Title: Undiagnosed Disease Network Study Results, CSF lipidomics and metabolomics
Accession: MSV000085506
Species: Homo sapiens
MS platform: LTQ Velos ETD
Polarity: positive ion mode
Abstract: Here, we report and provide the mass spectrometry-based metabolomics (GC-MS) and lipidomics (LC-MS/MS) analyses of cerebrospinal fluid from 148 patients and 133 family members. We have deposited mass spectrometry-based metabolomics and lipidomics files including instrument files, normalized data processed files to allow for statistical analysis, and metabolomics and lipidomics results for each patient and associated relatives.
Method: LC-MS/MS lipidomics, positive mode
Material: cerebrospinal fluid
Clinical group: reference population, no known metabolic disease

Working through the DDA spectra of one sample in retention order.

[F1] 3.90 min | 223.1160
+++ [over 40%]: 163.0584 [C10H11S+ (loss of C3H8O)], 223.1161 [C13H19OS+ precursor]
++ [10 to 40%]: 151.0583 [C9H11S+ (loss of C4H8O)], 172.1255, 177.0740 [C11H13S+ (loss of C2H6O)], 205.1055 [C13H17S+ (loss of H2O)]
+ [up to 10%]: 176.0662
Best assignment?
Likely formula C13H18OS ([M+H]+, ion C13H19OS+).

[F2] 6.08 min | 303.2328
+++ [over 40%]: 303.2330 [C20H31O2+ precursor]
++ [10 to 40%]: 233.1546 [C15H21O2+ (loss of C5H10)], 285.2226 [C20H29O+ (loss of H2O)]
+ [up to 10%]: 109.1016 [C8H13+], 121.1018 [C9H13+], 123.1174 [C9H15+], 133.1014 [C10H13+], 135.1175 [C10H15+], 163.0762 [C10H11O2+], 173.1331 [C13H17+], 187.1491 [C14H19+], 193.1233 [C12H17O2+], 201.1646 [C15H21+], 215.1802 [C16H23+ (loss of C4H8O2)], 227.1807 [C17H23+ (loss of C3H8O2)], 229.1599 [C16H21O+ (loss of C4H10O)], 243.1759 [C17H23O+ (loss of C3H8O)], 243.2119 [C18H27+ (loss of C2H4O2)], 245.1911 [C17H25O+ (loss of C3H6O)], 247.1703 [C16H23O2+ (loss of C4H8)], 257.2274 [C19H29+ (loss of CH2O2)], 267.2118 [C20H27+ (loss of 2 H2O)], 275.2378 [C19H31O+ (loss of CO)]
Best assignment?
The ion is C20H31O2+.

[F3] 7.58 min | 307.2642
+++ [over 40%]: 271.2432 [C20H31+ (loss of 2 H2O)], 289.2540 [C20H33O+ (loss of H2O)], 307.2643 [C20H35O2+ precursor]
++ [10 to 40%]: 95.0857 [C7H11+], 109.1014 [C8H13+], 121.0288, 123.1173 [C9H15+], 135.1175 [C10H15+], 137.1329 [C10H17+], 139.1123 [C9H15O+], 149.1331 [C11H17+], 151.1485 [C11H19+], 163.1488 [C12H19+], 177.1644 [C13H21+], 195.1753 [C13H23O+], 203.1805 [C15H23+], 213.0556, 217.1962 [C16H25+ (loss of C4H10O2)], 289.2179
+ [up to 10%]: 121.1017 [C9H13+], 127.1119 [C8H15O+], 147.1172 [C11H15+], 153.1281 [C10H17O+], 161.1333 [C12H17+], 165.1279 [C11H17O+], 173.1337, 175.1485 [C13H19+], 187.1487, 189.1646 [C14H21+], 191.1803 [C14H23+], 201.1641, 207.1757 [C14H23O+], 215.1805, 219.1380, 221.1919 [C15H25O+ (loss of C5H10O)], 231.2124 [C17H27+ (loss of C3H8O2)]
Best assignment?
Likely formula C20H34O2 ([M+H]+, ion C20H35O2+).

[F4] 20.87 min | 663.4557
+++ [over 40%]: 495.2687 [C30H40O4P+], 496.2716, 552.3345
++ [10 to 40%]: 440.2090, 551.3311 [C34H48O4P+], 608.3973
+ [up to 10%]: 281.2490, 309.2804, 439.2057 [C26H32O4P+]
Which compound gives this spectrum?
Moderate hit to Tris(2,4-di-tert-butylphenyl)phosphate, O(c1ccc(C(C)(C)C)cc1C(C)(C)C)P(=O)(Oc1ccc(C(C)(C)C)cc1C(C)(C)C)Oc1ccc(C(C)(C)C)cc1C(C)(C)C; C42H63O4P as [M+H]+. The formula is firmer than the structure.

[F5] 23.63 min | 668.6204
+++ [over 40%]: 283.2646 [C18H35O2+], 311.2960 [C20H39O2+]
++ [10 to 40%]: 668.6224 [C41H82NO5+ precursor]
+ [up to 10%]: 284.2679, 312.2994
Best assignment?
Best ion formula, uncertain: C41H82NO5+.

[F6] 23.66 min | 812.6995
+++ [over 40%]: 184.0744, 632.6356 [C42H82NO2+]
++ [10 to 40%]: 284.2959 [C18H38NO+], 812.6995 [C48H94NO8+ precursor]
+ [up to 10%]: 266.2840 [C18H36N+], 302.3056 [C18H40NO2+], 556.4362, 614.6268 [C42H80NO+], 753.5988, 788.6600, 794.6883 [C48H92NO7+ (loss of H2O)]
What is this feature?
[M+H]+ of C48H93NO8. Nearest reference: HexCer 42:1;O2; the fit is partial.
